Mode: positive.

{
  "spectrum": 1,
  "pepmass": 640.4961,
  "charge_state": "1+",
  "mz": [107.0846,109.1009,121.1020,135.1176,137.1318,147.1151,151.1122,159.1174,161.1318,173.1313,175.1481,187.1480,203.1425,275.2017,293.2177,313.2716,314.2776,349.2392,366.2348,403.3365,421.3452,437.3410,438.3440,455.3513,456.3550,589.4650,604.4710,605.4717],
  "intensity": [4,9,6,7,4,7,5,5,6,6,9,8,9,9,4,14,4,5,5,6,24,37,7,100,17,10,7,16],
  "assignment": ["C8H11+","C8H13+","","","C10H17+","","C10H15O+","C12H15+","","","","C14H19+","C14H19O+","C18H27O2+","","","","","","C30H43+","C30H45O+","C30H45O2+","","C30H47O3+","","","C40H62NO3+ (2 H2O lost)",""]
}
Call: Likely formula C40H62O5 ([M+NH4]+, ion C40H66NO5+). Eluted at 16.1 min.

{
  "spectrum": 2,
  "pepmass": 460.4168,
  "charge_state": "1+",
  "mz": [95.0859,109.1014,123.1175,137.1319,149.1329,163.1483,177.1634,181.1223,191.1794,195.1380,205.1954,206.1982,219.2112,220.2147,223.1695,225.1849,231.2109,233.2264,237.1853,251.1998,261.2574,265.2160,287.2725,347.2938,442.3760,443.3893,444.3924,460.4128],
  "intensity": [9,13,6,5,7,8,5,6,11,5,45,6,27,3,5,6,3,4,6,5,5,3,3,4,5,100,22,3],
  "assignment": ["C7H11+","C8H13+","","C10H17+","","","C13H21+","C11H17O2+","C14H23+","C12H19O2+","C15H25+","","C16H27+","","C14H23O2+","C14H25O2+","","C17H29+","C15H25O2+","C16H27O2+","C19H33+","","","","","C30H51O2+ (NH3 lost)","","C30H54NO2+ precursor"]
}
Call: Likely formula C30H50O2 ([M+NH4]+, ion C30H54NO2+). Eluted at 16.1 min.

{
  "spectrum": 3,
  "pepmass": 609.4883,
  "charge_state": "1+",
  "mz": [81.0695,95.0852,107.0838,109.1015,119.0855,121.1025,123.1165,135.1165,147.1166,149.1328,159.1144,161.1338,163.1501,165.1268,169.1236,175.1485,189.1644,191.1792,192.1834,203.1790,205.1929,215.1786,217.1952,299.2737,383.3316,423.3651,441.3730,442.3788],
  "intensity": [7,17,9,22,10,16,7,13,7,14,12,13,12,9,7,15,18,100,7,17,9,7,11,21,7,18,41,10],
  "assignment": ["C6H9+","C7H11+","","C8H13+","C9H11+","","","","","","","","","C11H17O+","","","C14H21+","C14H23+","","C15H23+","","C16H23+","C16H25+","C22H35+","C27H43O+","","C30H49O2+",""]
}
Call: Ion formula C40H65O4+; adduct and structure open. Class: Prenol lipids. Eluted at 16.2 min.

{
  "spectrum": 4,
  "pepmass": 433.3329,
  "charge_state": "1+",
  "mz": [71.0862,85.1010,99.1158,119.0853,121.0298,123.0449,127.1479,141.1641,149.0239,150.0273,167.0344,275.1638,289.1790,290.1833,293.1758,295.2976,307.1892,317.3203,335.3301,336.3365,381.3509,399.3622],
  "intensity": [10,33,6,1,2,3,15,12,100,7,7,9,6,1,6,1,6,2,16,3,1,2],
  "assignment": ["C5H11+","C6H13+","","","","","C9H19+","C10H21+","C8H5O3+","","C8H7O4+","C17H23O3+","C18H25O3+","","C17H25O4+","","C18H27O4+","","C23H43O+ (C4H2O3 lost)","","",""]
}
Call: Ion formula C27H45O4+; adduct and structure open. Class: Benzene and substituted derivatives. Eluted at 16.2 min.

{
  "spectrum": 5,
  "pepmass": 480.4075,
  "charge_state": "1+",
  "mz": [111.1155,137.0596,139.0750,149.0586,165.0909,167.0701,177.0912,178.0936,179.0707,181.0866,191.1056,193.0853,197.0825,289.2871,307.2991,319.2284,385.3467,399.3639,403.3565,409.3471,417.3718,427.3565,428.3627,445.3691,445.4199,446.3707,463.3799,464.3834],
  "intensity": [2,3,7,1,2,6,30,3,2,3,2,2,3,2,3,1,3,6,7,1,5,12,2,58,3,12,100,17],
  "assignment": ["","","C8H11O2+","","","C9H11O3+","C11H13O2+","","","","","","","","","","","C28H47O+ (CH7NO3 lost)","C27H47O2+ (C2H7NO2 lost)","","C28H49O2+ (CH5NO2 lost)","C29H47O2+ (2 H2O + NH3 lost)","","C29H49O3+ (H2O + NH3 lost)","","","C29H51O4+ (NH3 lost)",""]
}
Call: Likely formula C29H50O4 ([M+NH4]+, ion C29H54NO4+). Eluted at 16.2 min.
Candidates for C29H50O4 [M+NH4]+, with the chance of each: CC1=C(CCC(C)(O)CCCC(C)CCCC(C)CCCC(C)C)C(=O)C2(C)OC2(C)C1=O: 0.16; Alpha-Tocospiro A, CC(=O)C1(O)C(C)=C(C)C(=O)C12CCC(C)(CCCC(C)CCCC(C)CCCC(C)C)O2: 0.15; CC1=C(C)C(=O)C2(CCC(C)(O)CCCC(C)CCCC(C)CCCC(C)C)OC2(C)C1=O: 0.10; CC1=C2CCC(C)(CCCC(C)CCCC(C)CCCC(C)C)OC23OC3(C)C(C)(O)C1=O: 0.07; CC(=O)C12OC(C)(CCCC(C)CCCC(C)CCCC(C)C)CCC1(O)C(=O)C(C)=C2C: 0.05; not listed: 0.47

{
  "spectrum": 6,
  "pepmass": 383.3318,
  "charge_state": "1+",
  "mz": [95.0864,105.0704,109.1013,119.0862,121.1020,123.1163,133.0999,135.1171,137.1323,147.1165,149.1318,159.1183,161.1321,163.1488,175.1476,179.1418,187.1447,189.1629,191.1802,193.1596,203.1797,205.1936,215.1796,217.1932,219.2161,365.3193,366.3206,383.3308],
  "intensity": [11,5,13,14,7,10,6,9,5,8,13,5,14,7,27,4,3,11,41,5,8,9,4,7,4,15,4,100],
  "assignment": ["C7H11+","C8H9+","C8H13+","C9H11+","","","","","C10H17+","","","","","","","","","C14H21+","C14H23+","C13H21O+","C15H23+","","C16H23+","","","C27H41+ (H2O lost)","","C27H43O+ precursor"]
}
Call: Ion formula C27H43O+; adduct and structure open. Eluted at 16.3 min.

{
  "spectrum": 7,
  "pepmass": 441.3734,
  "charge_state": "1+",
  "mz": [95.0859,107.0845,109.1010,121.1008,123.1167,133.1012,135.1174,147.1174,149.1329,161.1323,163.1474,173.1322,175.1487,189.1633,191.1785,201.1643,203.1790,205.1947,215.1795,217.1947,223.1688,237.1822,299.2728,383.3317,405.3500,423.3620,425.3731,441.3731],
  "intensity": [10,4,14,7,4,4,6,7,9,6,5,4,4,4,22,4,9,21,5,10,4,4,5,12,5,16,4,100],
  "assignment": ["C7H11+","C8H11+","C8H13+","","","","","","","","","C13H17+","","C14H21+","C14H23+","C15H21+","C15H23+","C15H25+","C16H23+","C16H25+","C14H23O2+","","C22H35+","C27H43O+ (C3H6O lost)","C30H45+ (2 H2O lost)","C30H47O+ (H2O lost)","","C30H49O2+ precursor"]
}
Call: Ion formula C30H49O2+; adduct and structure open. Eluted at 16.3 min.

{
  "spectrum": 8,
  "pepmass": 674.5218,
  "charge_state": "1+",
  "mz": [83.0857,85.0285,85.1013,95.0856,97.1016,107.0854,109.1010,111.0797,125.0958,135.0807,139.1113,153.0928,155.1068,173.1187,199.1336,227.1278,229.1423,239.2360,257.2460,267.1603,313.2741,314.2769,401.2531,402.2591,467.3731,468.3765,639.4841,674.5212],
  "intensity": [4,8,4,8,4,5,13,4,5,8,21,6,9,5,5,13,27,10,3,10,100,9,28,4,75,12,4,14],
  "assignment": ["C6H11+","C4H5O2+","","C7H11+","","C8H11+","C8H13+","C7H11O+","C8H13O+","C9H11O+","C9H15O+","","C9H15O2+","","C11H19O3+","C12H19O4+","C12H21O4+","C16H31O+","","C15H23O4+","C19H37O3+","","C21H37O7+","","C28H51O5+","","C37H67O8+ (H2O + NH3 lost)","C37H72NO9+ precursor"]
}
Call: Likely formula C37H68O9 ([M+NH4]+, ion C37H72NO9+). Class: Glycerolipids. Eluted at 16.3 min.

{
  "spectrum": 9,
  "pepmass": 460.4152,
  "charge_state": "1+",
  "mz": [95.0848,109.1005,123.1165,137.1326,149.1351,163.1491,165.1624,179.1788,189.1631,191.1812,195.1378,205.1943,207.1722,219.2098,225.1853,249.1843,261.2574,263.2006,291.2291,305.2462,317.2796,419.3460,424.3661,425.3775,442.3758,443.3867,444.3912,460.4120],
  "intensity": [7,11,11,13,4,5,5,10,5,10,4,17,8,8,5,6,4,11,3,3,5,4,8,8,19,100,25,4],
  "assignment": ["C7H11+","C8H13+","","C10H17+","","","","C13H23+","C14H21+","","","C15H25+","","C16H27+","C14H25O2+","C16H25O2+","C19H33+","C17H27O2+","","","","","","C30H49O+ (H2O + NH3 lost)","","C30H51O2+ (NH3 lost)","","C30H54NO2+ precursor"]
}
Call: Ion formula C30H54NO2+; adduct and structure open. Eluted at 16.3 min.

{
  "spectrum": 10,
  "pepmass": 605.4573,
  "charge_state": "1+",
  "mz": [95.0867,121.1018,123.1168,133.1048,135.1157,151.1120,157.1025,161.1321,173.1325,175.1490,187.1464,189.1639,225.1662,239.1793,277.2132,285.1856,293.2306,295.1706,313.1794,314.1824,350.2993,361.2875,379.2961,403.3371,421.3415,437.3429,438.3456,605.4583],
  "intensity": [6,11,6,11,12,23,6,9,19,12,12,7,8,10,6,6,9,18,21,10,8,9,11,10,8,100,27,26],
  "assignment": ["","","","","","C10H15O+","","","C13H17+","","","C14H21+","","C18H23+","","C19H25O2+","","C20H23O2+","C20H25O3+","","","C27H37+","","C30H43+","","C30H45O2+","","C40H61O4+ precursor"]
}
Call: Ion formula C40H61O4+; adduct and structure open. Class: Prenol lipids. Eluted at 16.3 min.

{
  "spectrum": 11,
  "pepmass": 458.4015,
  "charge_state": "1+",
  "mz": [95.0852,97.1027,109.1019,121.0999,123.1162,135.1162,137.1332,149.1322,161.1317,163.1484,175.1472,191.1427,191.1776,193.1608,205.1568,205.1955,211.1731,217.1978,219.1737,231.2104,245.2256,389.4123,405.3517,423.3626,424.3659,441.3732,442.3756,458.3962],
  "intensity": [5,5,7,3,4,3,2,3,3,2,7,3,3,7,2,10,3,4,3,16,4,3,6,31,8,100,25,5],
  "assignment": ["C7H11+","","C8H13+","","","","","","","","","","","","","C15H25+","","","","C17H27+","","","C30H45+ (2 H2O + NH3 lost)","C30H47O+ (H2O + NH3 lost)","","C30H49O2+ (NH3 lost)","","C30H52NO2+ precursor"]
}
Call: Ion formula C30H52NO2+; adduct and structure open. Eluted at 16.3 min.

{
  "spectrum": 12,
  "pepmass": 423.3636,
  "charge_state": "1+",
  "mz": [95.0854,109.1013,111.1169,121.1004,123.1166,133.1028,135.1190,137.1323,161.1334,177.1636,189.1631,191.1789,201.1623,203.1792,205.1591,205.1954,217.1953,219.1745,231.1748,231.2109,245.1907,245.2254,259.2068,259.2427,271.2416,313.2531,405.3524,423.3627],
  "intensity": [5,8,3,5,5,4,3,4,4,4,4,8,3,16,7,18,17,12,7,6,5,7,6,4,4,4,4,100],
  "assignment": ["C7H11+","C8H13+","C8H15+","","","","","C10H17+","","C13H21+","C14H21+","C14H23+","","C15H23+","C14H21O+","C15H25+","C16H25+","C15H23O+","C16H23O+","C17H27+","C17H25O+","C18H29+","C18H27O+","C19H31+","C20H31+","C22H33O+","C30H45+ (H2O lost)","C30H47O+ precursor"]
}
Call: Ion formula C30H47O+; adduct and structure open. Class: Prenol lipids. Eluted at 16.4 min.

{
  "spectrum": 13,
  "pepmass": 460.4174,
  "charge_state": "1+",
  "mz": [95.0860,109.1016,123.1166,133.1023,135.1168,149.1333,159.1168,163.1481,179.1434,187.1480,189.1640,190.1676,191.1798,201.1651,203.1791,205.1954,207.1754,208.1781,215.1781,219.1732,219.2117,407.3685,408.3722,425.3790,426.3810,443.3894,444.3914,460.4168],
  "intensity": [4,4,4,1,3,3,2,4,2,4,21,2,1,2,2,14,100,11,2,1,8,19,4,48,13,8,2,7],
  "assignment": ["","C8H13+","","","","","","","","","C14H21+","","","","","C15H25+","C14H23O+","","","","C16H27+","C30H47+ (2 H2O + NH3 lost)","","C30H49O+ (H2O + NH3 lost)","","C30H51O2+ (NH3 lost)","","C30H54NO2+ precursor"]
}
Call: Likely formula C30H50O2 ([M+NH4]+, ion C30H54NO2+). Eluted at 16.4 min.

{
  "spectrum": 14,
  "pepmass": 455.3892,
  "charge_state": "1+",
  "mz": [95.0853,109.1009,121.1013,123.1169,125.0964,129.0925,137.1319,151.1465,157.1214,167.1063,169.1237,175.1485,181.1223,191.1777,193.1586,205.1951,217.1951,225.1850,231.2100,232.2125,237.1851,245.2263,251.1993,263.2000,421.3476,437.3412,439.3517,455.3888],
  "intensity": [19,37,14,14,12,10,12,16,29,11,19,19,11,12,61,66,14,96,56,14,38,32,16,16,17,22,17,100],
  "assignment": ["C7H11+","C8H13+","","","C8H13O+","","C10H17+","","C9H17O2+","C10H15O2+","","","C11H17O2+","","C13H21O+","C15H25+","C16H25+","C14H25O2+","C17H27+","","C15H25O2+","C18H29+","C16H27O2+","C17H27O2+","C30H45O+ (CH6O lost)","","","C31H51O2+ precursor"]
}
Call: Ion formula C31H51O2+; adduct and structure open. Eluted at 16.4 min.

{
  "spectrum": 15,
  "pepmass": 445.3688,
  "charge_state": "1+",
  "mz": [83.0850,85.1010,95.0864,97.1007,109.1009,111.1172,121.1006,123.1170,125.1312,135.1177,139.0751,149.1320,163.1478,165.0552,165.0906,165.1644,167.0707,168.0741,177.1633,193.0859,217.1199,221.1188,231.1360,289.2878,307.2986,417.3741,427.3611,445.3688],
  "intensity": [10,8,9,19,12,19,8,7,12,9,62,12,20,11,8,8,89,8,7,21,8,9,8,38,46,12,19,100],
  "assignment": ["C6H11+","C6H13+","C7H11+","C7H13+","C8H13+","C8H15+","","","","","C8H11O2+","","","C9H9O3+","C10H13O2+","C12H21+","C9H11O3+","","C13H21+","C11H13O3+","","","","C21H37+","C21H39O+","C28H49O2+ (CO lost)","","C29H49O3+ precursor"]
}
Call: Ion formula C29H49O3+; adduct and structure open. Eluted at 16.4 min.

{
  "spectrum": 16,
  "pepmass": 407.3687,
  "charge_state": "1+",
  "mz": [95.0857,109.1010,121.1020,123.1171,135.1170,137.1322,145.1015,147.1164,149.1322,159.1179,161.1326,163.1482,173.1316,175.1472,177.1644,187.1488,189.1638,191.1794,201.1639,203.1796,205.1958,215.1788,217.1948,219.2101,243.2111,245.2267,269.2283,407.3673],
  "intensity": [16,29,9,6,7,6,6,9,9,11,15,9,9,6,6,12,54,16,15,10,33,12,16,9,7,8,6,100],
  "assignment": ["C7H11+","C8H13+","","","","C10H17+","C11H13+","","","","","","C13H17+","","C13H21+","C14H19+","C14H21+","C14H23+","C15H21+","C15H23+","C15H25+","C16H23+","C16H25+","C16H27+","C18H27+","C18H29+","","C30H47+ precursor"]
}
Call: Ion formula C30H47+; adduct and structure open. Eluted at 16.5 min.
Candidates for C30H50O2 [M+H-2H2O]+, with the chance of each: Betulin, C=C(C)C1CCC2(CO)CCC3(C)C(CCC4C5(C)CCC(O)C(C)(C)C5CCC43C)C12: 0.13; not listed: 0.87

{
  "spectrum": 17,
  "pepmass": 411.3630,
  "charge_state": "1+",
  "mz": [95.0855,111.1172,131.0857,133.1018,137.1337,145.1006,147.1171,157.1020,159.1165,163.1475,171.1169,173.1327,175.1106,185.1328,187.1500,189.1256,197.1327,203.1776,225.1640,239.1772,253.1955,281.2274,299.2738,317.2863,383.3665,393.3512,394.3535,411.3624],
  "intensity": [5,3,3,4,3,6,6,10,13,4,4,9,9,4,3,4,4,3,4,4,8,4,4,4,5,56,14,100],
  "assignment": ["C7H11+","C8H15+","C10H11+","","","C11H13+","","C12H13+","C12H15+","","C13H15+","C13H17+","","C14H17+","","","C15H17+","","C17H21+","","C19H25+","C21H29+","C22H35+","","C28H47+ (CO lost)","C29H45+ (H2O lost)","","C29H47O+ precursor"]
}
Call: Ion formula C29H47O+; adduct and structure open. Class: Steroids and steroid derivatives. Eluted at 16.5 min.

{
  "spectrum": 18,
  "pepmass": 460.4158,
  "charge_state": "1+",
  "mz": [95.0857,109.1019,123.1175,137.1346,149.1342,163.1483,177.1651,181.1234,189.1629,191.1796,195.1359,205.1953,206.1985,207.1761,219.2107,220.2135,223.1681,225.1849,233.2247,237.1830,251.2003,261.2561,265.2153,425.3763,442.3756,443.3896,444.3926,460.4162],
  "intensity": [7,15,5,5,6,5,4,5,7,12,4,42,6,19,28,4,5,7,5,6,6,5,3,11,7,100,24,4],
  "assignment": ["C7H11+","C8H13+","","","","","","","C14H21+","C14H23+","","C15H25+","","","C16H27+","","C14H23O2+","C14H25O2+","","","C16H27O2+","","","C30H49O+ (H2O + NH3 lost)","","C30H51O2+ (NH3 lost)","","C30H54NO2+ precursor"]
}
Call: Ion formula C30H54NO2+; adduct and structure open. Eluted at 16.6 min.

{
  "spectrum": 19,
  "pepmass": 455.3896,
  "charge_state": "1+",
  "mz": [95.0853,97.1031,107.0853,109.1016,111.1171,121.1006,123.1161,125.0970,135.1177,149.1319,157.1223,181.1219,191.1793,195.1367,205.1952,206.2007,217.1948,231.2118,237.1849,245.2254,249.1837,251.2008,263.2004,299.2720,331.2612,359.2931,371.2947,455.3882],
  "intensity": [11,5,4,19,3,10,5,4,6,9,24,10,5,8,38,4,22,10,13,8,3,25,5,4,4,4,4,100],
  "assignment": ["C7H11+","","C8H11+","C8H13+","C8H15+","","","C8H13O+","","","C9H17O2+","C11H17O2+","C14H23+","","C15H25+","","C16H25+","C17H27+","C15H25O2+","C18H29+","C16H25O2+","C16H27O2+","C17H27O2+","C22H35+","","C24H39O2+ (C7H12 lost)","C25H39O2+ (C6H12 lost)","C31H51O2+ precursor"]
}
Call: Ion formula C31H51O2+; adduct and structure open. Eluted at 16.6 min.

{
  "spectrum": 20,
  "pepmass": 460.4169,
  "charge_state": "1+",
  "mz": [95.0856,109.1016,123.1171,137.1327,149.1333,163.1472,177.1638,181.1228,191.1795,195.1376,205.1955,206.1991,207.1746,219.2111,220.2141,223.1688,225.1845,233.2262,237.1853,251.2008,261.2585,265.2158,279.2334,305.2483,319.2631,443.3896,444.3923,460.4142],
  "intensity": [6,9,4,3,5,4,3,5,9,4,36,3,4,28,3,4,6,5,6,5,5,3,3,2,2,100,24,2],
  "assignment": ["C7H11+","C8H13+","","","","","","C11H17O2+","C14H23+","C12H19O2+","C15H25+","","","C16H27+","","C14H23O2+","C14H25O2+","C17H29+","C15H25O2+","C16H27O2+","C19H33+","","","","","C30H51O2+ (NH3 lost)","","C30H54NO2+ precursor"]
}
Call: Likely formula C30H50O2 ([M+NH4]+, ion C30H54NO2+). Eluted at 16.7 min.

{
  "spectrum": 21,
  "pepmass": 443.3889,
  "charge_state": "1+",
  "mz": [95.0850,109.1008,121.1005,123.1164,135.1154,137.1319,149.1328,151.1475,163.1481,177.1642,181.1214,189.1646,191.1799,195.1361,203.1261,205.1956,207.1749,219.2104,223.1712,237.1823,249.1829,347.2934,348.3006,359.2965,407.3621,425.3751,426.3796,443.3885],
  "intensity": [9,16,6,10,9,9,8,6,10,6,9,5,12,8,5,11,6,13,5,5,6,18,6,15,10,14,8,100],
  "assignment": ["C7H11+","C8H13+","","","","C10H17+","","C11H19+","","C13H21+","C11H17O2+","C14H21+","C14H23+","","","C15H25+","C14H23O+","C16H27+","","","","C23H39O2+ (C7H12 lost)","C23H40O2+•","","","","","C30H51O2+ precursor"]
}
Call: Ion formula C30H51O2+; adduct and structure open. Eluted at 16.8 min.
Candidates, with the chance of each: Protopanaxadiol, CC(C)=CCCC(C)(O)C1CCC2(C)C1C(O)CC1C3(C)CCC(O)C(C)(C)C3CCC12C as [M+H-H2O]+: 0.06; Dipterocarpol, CC(C)=CCCC(C)(O)C1CCC2(C)C1CCC1C3(C)CCC(=O)C(C)(C)C3CCC12C as [M+H]+: 0.04; not listed: 0.90

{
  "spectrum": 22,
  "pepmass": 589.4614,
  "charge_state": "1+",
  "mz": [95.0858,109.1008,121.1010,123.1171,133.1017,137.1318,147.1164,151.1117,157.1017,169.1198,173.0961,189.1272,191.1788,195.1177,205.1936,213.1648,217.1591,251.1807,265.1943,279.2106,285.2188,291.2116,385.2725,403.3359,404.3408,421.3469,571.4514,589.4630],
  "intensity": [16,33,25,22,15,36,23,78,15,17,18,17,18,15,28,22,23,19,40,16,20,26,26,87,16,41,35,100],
  "assignment": ["C7H11+","C8H13+","","","","C10H17+","","C10H15O+","C12H13+","","C12H13O+","C13H17O+","C14H23+","C15H15+","","C16H21+","C15H21O+","C19H23+","C20H25+","C21H27+","","C22H27+","C25H37O3+","C30H43+","","C30H45O+","C40H59O2+ (H2O lost)","C40H61O3+ precursor"]
}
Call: Ion formula C40H61O3+; adduct and structure open. Eluted at 16.8 min.

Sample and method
Source given for the study: eudicotyledons
Instrument: Maxis II q-TOF
Preparation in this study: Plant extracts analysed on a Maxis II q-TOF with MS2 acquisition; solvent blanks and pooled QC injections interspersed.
Dataset: Various plant parts
Repository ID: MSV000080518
